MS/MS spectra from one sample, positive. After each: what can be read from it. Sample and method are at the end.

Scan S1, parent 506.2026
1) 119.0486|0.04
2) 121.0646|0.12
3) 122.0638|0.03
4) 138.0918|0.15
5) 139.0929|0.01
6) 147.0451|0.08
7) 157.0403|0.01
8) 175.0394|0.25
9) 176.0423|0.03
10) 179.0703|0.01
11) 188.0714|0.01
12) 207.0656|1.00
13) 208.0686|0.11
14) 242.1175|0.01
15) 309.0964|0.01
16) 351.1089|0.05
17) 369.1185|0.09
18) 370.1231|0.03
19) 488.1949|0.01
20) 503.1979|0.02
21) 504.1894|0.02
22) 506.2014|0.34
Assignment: Likely formula C25H31NO10 ([M+H]+, ion C25H32NO10+). Elutes at 136 s.
Assigned peaks: 506.2014 C25H32NO10+ (precursor) | 369.1185 C17H21O9+ (C8H11NO lost) | 351.1089 C17H19O8+ (C8H13NO2 lost) | 207.0656 C11H11O4+ | 175.0394 C10H7O3+ | 147.0451 C9H7O2+ | 138.0918 C8H12NO+ | 121.0646 C8H9O+
Ranked candidates for C25H31NO10 [M+H]+: COc1cc(C=CC(=O)OCC2OC(Oc3ccc(CCN)cc3)C(O)C(O)C2O)cc(OC)c1O (in silico) (19%) | something else (81%)

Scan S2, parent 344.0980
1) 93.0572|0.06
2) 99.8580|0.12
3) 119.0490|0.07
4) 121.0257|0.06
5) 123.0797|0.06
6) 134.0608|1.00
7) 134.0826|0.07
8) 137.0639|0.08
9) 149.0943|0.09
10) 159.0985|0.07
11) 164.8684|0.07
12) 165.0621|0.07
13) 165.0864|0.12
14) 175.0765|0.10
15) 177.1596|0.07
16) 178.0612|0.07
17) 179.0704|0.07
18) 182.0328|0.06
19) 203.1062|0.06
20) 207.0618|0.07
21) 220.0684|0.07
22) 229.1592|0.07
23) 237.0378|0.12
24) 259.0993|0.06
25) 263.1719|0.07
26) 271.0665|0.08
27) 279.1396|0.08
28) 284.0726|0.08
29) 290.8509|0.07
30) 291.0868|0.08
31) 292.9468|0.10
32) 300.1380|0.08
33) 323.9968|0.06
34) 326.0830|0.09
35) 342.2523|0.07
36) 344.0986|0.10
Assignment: No confident match or formula. Elutes at 137 s.

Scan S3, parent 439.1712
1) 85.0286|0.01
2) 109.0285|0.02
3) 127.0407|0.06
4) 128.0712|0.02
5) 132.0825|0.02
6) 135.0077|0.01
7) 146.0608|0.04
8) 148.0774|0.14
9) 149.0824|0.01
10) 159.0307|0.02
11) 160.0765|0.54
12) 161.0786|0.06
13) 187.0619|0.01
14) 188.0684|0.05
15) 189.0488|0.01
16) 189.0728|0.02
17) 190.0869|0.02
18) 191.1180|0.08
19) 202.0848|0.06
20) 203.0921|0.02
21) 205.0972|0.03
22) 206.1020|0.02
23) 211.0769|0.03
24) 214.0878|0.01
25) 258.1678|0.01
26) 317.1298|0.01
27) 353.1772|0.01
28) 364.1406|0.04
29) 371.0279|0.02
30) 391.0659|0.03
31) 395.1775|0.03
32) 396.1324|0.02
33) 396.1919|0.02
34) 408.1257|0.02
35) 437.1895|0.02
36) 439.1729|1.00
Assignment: Likely formula C20H26N2O9 ([M+H]+, ion C20H27N2O9+). Elutes at 78 s.
Assigned peaks: 439.1729 C20H27N2O9+ (precursor) | 364.1406 C18H22NO7+ (C2H5NO2 lost) | 205.0972 C11H13N2O2+ | 191.1180 C11H15N2O+ | 190.0869 C11H12NO2+ | 160.0765 C10H10NO+ | 146.0608 C9H8NO+
Ranked candidates for C20H26N2O9 [M+H]+: CNCCc1c[nH]c2ccc(OC3OC(COC(=O)CC(=O)O)C(O)C(O)C3O)cc12 (in silico) (18%) | something else (82%)

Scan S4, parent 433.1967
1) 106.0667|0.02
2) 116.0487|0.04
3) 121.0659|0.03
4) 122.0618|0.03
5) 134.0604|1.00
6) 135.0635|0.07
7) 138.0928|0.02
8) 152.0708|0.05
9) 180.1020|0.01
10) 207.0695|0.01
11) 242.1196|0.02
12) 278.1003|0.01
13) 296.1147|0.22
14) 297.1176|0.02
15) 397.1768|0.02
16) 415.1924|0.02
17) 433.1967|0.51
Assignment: Likely formula C22H28N2O7 ([M+H]+, ion C22H29N2O7+). Elutes at 154 s.
Assigned peaks: 433.1967 C22H29N2O7+ (precursor) | 152.0708 C8H10NO2+ | 134.0604 C8H8NO+
Ranked candidates for C22H28N2O7 [M+H]+: CNc1ccccc1C(=O)OCC1OC(Oc2ccc(CCN)cc2)C(O)C(O)C1O (in silico) (19%) | something else (81%)

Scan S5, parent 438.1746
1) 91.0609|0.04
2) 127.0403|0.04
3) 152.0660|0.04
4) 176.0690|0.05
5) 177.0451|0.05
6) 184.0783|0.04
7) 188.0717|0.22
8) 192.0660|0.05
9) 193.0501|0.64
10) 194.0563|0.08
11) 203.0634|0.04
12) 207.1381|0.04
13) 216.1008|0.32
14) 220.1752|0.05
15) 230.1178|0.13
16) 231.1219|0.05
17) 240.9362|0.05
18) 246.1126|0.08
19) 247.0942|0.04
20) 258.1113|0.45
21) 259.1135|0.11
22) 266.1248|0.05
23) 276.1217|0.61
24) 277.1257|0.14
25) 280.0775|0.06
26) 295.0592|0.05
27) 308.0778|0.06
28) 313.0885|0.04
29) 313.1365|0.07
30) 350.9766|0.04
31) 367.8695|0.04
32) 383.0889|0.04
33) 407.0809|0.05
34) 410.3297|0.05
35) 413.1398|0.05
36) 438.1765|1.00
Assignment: Likely formula C21H27NO9 ([M+H]+, ion C21H28NO9+). Elutes at 118 s.
Assigned peaks: 438.1765 C21H28NO9+ (precursor) | 308.0778 C14H14NO7+ (C7H14O2 lost) | 266.1248 C10H20NO7+ (C11H8O2 lost) | 246.1126 C14H16NO3+ (C7H12O6 lost) | 230.1178 C14H16NO2+ | 207.1381 C13H19O2+ | 193.0501 C10H9O4+ | 192.0660 C10H10NO3+ | 188.0717 C11H10NO2+

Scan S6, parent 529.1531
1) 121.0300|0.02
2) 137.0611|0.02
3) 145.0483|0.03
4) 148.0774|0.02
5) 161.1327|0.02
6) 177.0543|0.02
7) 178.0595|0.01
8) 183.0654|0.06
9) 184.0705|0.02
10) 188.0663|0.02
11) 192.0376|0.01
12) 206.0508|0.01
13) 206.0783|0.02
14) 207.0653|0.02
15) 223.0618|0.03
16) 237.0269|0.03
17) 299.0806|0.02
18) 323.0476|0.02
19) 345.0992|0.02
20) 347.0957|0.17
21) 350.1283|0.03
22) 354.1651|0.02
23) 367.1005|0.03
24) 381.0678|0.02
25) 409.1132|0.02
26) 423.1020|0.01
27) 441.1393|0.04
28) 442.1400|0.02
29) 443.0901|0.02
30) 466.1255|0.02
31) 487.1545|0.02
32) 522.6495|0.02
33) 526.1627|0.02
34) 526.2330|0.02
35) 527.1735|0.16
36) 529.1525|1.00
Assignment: Ion formula C21H30NaO14+; adduct and structure open. Elutes at 126 s.
Assigned peaks: 529.1525 C21H30NaO14+ (precursor) | 441.1393 C20H25O11+ (CH5NaO3 lost) | 409.1132 C19H21O10+ (C2H9NaO4 lost) | 381.0678 C13H17O13+ (C8H13NaO lost) | 367.1005 C15H20NaO9+ (C6H10O5 lost) | 347.0957 C12H20NaO10+ (C9H10O4 lost) | 207.0653 C11H11O4+ | 183.0654 C9H11O4+ | 177.0543 C10H9O3+ | 161.1327 C12H17+ | 145.0483 C4H10NaO4+

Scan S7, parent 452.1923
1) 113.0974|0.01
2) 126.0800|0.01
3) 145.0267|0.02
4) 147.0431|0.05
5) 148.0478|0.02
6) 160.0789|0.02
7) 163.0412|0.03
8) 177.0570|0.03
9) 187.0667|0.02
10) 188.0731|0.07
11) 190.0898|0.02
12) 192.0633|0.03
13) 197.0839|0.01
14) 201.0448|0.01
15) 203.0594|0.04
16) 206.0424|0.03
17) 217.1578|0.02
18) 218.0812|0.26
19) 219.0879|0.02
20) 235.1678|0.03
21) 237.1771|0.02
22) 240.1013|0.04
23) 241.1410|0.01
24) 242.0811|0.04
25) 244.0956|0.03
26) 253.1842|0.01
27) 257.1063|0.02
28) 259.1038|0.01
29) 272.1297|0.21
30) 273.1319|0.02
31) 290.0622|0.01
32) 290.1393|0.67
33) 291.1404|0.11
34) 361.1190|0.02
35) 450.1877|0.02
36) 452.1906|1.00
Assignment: Likely formula C22H29NO9 ([M+H]+, ion C22H30NO9+). Likely class: Quinolines and derivatives. Elutes at 95 s.
Assigned peaks: 452.1906 C22H30NO9+ (precursor) | 290.1393 C16H20NO4+ (C6H10O5 lost) | 242.0811 C14H12NO3+ | 240.1013 C15H14NO2+ | 218.0812 C12H12NO3+

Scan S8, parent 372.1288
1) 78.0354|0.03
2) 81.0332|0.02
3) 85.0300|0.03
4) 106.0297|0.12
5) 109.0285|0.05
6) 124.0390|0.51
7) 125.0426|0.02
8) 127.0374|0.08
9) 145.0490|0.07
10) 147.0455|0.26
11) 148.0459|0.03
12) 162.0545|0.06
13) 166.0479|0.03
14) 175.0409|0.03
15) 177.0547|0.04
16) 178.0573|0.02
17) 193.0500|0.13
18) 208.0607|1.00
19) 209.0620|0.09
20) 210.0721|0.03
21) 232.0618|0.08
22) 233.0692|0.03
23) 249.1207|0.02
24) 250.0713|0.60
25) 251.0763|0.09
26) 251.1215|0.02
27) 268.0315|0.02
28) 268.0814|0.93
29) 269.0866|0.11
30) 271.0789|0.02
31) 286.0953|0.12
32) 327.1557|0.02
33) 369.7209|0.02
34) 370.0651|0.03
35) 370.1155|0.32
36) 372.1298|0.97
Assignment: Likely formula C16H21NO9 ([M+H]+, ion C16H22NO9+). Elutes at 101 s.
Assigned peaks: 372.1298 C16H22NO9+ (precursor) | 268.0814 C12H14NO6+ (C4H8O3 lost) | 250.0713 C12H12NO5+ (C4H10O4 lost) | 208.0607 C10H10NO4+ (C6H12O5 lost) | 193.0500 C10H9O4+ (C6H13NO5 lost) | 162.0545 C9H8NO2+ | 145.0490 C6H9O4+ | 124.0390 C6H6NO2+ | 109.0285 C6H5O2+ | 106.0297 C6H4NO+
Ranked candidates for C16H21NO9 [M+H]+: CC(C)(OC1OC(COC(=O)c2cccnc2)C(O)C(O)C1O)C(=O)O (in silico) (13%) | something else (87%)

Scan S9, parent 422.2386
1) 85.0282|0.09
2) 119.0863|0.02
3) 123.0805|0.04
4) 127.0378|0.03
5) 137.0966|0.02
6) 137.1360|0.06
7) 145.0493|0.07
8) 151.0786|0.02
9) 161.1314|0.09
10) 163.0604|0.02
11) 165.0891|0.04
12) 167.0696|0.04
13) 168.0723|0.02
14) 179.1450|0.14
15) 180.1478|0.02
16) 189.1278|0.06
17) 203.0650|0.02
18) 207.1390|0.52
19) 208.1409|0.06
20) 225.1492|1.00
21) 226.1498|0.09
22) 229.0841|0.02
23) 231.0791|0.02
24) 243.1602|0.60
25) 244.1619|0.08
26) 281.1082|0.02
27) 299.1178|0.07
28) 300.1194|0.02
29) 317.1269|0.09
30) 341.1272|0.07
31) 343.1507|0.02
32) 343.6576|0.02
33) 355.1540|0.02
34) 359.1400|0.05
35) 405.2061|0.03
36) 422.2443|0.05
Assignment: Likely formula C19H32O9 ([M+NH4]+, ion C19H36NO9+). Elutes at 138 s.
Assigned peaks: 243.1602 C13H23O4+ (C6H13NO5 lost) | 225.1492 C13H21O3+ (C6H15NO6 lost) | 207.1390 C13H19O2+ | 189.1278 C13H17O+ | 167.0696 C9H11O3+ | 145.0493 C6H9O4+ | 85.0282 C4H5O2+

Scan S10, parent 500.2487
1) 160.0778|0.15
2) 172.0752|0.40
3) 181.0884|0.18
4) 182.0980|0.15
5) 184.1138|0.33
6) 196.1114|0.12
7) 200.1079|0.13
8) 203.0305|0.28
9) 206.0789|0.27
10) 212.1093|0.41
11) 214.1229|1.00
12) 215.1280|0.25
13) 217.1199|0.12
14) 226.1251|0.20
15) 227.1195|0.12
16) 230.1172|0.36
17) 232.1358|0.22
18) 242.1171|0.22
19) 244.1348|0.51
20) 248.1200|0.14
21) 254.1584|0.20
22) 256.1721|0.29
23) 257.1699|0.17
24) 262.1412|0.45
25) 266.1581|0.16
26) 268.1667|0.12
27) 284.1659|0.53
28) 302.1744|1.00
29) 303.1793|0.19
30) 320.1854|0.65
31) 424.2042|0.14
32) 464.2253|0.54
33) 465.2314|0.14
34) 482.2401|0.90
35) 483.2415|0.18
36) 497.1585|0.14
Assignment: Likely formula C24H37NO10 ([M+H]+, ion C24H38NO10+). Elutes at 116 s.
Assigned peaks: 482.2401 C24H36NO9+ (H2O lost) | 320.1854 C18H26NO4+ (C6H12O6 lost) | 302.1744 C18H24NO3+ (C6H14O7 lost) | 268.1667 C15H24O4+• | 248.1200 C18H16O+• | 242.1171 C15H16NO2+ | 230.1172 C14H16NO2+ | 214.1229 C14H16NO+ | 200.1079 C13H14NO+ | 196.1114 C14H14N+ | 181.0884 C13H11N+• | 172.0752 C11H10NO+

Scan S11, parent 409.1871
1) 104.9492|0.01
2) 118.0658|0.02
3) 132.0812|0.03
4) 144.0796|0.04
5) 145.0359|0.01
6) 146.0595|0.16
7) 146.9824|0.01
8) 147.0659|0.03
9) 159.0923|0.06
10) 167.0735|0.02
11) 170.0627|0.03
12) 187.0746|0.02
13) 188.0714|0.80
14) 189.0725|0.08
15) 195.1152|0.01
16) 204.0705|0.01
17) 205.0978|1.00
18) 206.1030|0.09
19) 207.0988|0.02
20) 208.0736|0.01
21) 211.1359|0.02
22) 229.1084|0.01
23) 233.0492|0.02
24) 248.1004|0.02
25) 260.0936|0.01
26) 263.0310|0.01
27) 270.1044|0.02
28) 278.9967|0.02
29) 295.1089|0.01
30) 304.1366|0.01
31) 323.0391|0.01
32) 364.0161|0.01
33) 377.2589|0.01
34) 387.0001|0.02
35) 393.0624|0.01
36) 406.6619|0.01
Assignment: Ion formula C22H25N4O4+; adduct and structure open. Elutes at 79 s.
Assigned peaks: 205.0978 C11H13N2O2+ | 188.0714 C11H10NO2+ | 159.0923 C10H11N2+ | 146.0595 C9H8NO+

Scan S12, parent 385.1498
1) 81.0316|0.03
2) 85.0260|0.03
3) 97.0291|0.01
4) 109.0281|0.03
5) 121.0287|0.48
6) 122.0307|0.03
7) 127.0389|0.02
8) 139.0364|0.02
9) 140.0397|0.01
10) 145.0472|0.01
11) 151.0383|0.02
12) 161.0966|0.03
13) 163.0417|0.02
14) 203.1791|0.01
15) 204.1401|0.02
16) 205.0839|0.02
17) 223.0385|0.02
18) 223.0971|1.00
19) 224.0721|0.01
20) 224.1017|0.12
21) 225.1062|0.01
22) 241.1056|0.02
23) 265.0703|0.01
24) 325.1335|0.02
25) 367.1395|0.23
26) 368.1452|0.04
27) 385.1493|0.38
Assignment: Ion formula C18H25O9+; adduct and structure open. Elutes at 153 s.
Assigned peaks: 385.1493 C18H25O9+ (precursor) | 367.1395 C18H23O8+ (H2O lost) | 223.0971 C12H15O4+ (C6H10O5 lost) | 121.0287 C7H5O2+

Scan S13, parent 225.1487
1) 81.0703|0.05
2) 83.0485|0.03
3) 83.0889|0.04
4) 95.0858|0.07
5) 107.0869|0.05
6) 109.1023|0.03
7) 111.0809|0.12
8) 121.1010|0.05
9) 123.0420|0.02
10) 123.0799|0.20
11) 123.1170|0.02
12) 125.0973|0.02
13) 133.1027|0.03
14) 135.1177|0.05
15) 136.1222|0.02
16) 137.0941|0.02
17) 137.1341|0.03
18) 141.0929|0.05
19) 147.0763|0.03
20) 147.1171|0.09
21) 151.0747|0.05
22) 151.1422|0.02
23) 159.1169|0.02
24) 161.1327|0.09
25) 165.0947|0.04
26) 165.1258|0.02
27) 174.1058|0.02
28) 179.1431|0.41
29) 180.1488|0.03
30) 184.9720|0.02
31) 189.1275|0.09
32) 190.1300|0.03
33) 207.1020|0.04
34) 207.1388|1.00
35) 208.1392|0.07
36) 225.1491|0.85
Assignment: Likely formula C13H20O3 ([M+H]+, ion C13H21O3+). Elutes at 138 s.
Assigned peaks: 225.1491 C13H21O3+ (precursor) | 207.1388 C13H19O2+ (H2O lost) | 189.1275 C13H17O+ (2 H2O lost) | 179.1431 C12H19O+ (CH2O2 lost) | 161.1327 C12H17+ (CH2O2 + H2O lost) | 151.0747 C9H11O2+ (C4H10O lost) | 147.1171 C11H15+ (C2H6O3 lost) | 135.1177 C10H15+ (C3H6O3 lost) | 123.0799 C8H11O+ (C5H10O2 lost) | 121.1010 C9H13+ (C4H8O3 lost) | 111.0809 C7H11O+ (C6H10O2 lost) | 95.0858 C7H11+ (C6H10O3 lost) | 81.0703 C6H9+ (C7H12O3 lost)

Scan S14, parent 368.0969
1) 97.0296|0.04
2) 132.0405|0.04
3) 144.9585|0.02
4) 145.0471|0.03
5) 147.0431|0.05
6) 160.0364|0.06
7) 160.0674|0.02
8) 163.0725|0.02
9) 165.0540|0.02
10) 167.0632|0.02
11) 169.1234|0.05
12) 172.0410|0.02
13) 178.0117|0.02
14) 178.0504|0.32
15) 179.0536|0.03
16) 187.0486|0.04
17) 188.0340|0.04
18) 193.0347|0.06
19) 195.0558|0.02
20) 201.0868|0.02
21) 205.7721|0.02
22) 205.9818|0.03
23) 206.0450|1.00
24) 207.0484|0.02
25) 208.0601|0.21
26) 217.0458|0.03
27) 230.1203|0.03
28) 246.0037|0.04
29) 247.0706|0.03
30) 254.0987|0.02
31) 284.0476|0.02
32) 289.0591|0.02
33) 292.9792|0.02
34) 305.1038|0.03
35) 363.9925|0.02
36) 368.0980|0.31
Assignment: Likely formula C16H17NO9 ([M+H]+, ion C16H18NO9+). Elutes at 75 s.
Assigned peaks: 368.0980 C16H18NO9+ (precursor) | 208.0601 C10H10NO4+ (C6H8O5 lost) | 206.0450 C10H8NO4+ (C6H10O5 lost) | 193.0347 C6H9O7+ (C10H9NO2 lost) | 178.0504 C9H8NO3+ (C7H10O6 lost)
Ranked candidates for C16H17NO9 [M+H]+: Xanthurenate-8-O-glucoside, O=C(O)c1cc(O)c2cccc(OC3OC(CO)C(O)C(O)C3O)c2n1 (15%) | something else (85%)

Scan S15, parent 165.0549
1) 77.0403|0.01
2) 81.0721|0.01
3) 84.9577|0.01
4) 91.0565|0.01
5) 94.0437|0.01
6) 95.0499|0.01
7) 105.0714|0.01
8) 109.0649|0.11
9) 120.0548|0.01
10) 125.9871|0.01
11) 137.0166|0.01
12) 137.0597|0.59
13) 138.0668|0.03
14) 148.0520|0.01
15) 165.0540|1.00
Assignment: Ion formula C9H9O3+; adduct and structure open. Elutes at 88 s.
Assigned peaks: 165.0540 C9H9O3+ (precursor) | 137.0597 C8H9O2+ (CO lost) | 109.0649 C7H9O+ (C2O2 lost)

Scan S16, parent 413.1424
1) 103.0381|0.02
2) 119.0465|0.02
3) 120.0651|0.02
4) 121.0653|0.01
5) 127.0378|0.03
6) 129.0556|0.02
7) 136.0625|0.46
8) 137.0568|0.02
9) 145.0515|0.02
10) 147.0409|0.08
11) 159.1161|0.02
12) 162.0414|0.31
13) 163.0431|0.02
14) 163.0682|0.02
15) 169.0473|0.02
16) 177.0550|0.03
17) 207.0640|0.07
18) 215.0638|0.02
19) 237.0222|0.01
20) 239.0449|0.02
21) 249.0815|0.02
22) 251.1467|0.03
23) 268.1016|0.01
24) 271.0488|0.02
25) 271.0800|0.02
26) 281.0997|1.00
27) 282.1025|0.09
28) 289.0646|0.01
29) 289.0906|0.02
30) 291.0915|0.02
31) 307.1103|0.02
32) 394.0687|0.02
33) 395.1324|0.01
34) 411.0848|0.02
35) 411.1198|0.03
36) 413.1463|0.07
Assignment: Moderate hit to N6-Threonylcarbamoyladenosine, CC(O)C(NC(=O)Nc1ncnc2c1ncn2C1OC(CO)C(O)C1O)C(=O)O; C15H20N6O8 as [M+H]+. The formula is firmer than the structure. Elutes at 91 s.
Assigned peaks: 413.1463 C15H21N6O8+ (precursor) | 281.0997 C10H13N6O4+ (C5H8O4 lost) | 162.0414 C6H4N5O+ | 136.0625 C5H6N5+ | 120.0651 C4H10NO3+

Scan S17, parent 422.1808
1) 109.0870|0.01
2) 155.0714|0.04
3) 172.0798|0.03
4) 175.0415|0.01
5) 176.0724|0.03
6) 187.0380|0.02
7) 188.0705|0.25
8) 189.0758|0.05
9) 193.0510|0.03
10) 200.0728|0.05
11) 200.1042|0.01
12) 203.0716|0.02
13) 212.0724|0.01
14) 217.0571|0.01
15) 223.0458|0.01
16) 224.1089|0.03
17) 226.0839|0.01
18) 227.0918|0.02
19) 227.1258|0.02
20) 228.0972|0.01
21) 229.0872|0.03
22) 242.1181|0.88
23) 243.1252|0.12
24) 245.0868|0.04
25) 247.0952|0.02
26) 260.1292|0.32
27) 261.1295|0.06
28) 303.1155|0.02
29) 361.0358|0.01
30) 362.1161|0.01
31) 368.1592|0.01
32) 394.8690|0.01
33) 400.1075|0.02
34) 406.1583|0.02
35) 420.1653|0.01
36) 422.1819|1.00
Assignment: Likely formula C21H27NO8 ([M+H]+, ion C21H28NO8+). Elutes at 151 s.
Assigned peaks: 422.1819 C21H28NO8+ (precursor) | 260.1292 C15H18NO3+ (C6H10O5 lost) | 243.1252 C15H17NO2+• | 242.1181 C15H16NO2+ (C6H12O6 lost) | 188.0705 C11H10NO2+ | 155.0714 C8H11O3+

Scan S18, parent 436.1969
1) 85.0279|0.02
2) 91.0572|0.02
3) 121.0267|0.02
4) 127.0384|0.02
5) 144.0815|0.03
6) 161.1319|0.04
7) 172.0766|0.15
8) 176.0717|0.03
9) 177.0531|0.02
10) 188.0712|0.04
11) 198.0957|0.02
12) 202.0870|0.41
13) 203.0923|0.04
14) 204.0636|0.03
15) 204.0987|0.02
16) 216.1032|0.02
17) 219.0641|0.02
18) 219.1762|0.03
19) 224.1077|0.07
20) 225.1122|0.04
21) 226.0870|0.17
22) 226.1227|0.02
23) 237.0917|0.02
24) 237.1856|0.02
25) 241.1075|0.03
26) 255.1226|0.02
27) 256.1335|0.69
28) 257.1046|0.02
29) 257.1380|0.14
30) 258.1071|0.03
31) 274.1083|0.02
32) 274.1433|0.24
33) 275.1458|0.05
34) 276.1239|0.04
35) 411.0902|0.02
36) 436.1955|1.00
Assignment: Likely formula C22H29NO8 ([M+H]+, ion C22H30NO8+). Elutes at 101 s.
Assigned peaks: 436.1955 C22H30NO8+ (precursor) | 276.1239 C15H18NO4+ (C7H12O4 lost) | 274.1433 C16H20NO3+ (C6H10O5 lost) | 256.1335 C16H18NO2+ (C6H12O6 lost) | 241.1075 C12H17O5+ (C10H13NO3 lost) | 226.0870 C14H12NO2+ | 225.1122 C12H17O4+ | 224.1077 C15H14NO+ | 202.0870 C12H12NO2+ | 188.0712 C11H10NO2+ | 172.0766 C11H10NO+ | 161.1319 C12H17+ | 144.0815 C10H10N+

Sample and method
Species: Citrus sinensis
Instrument: maXis 4G
Preparation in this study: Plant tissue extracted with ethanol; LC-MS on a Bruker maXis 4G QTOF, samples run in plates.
Run details: genotype: rootstock: Swingle; hlb disease rating: 5; strain: Valencia; material: Leaf
Study: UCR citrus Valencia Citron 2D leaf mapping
Tags: citrus, HLB, greening, leaf, orange, citron
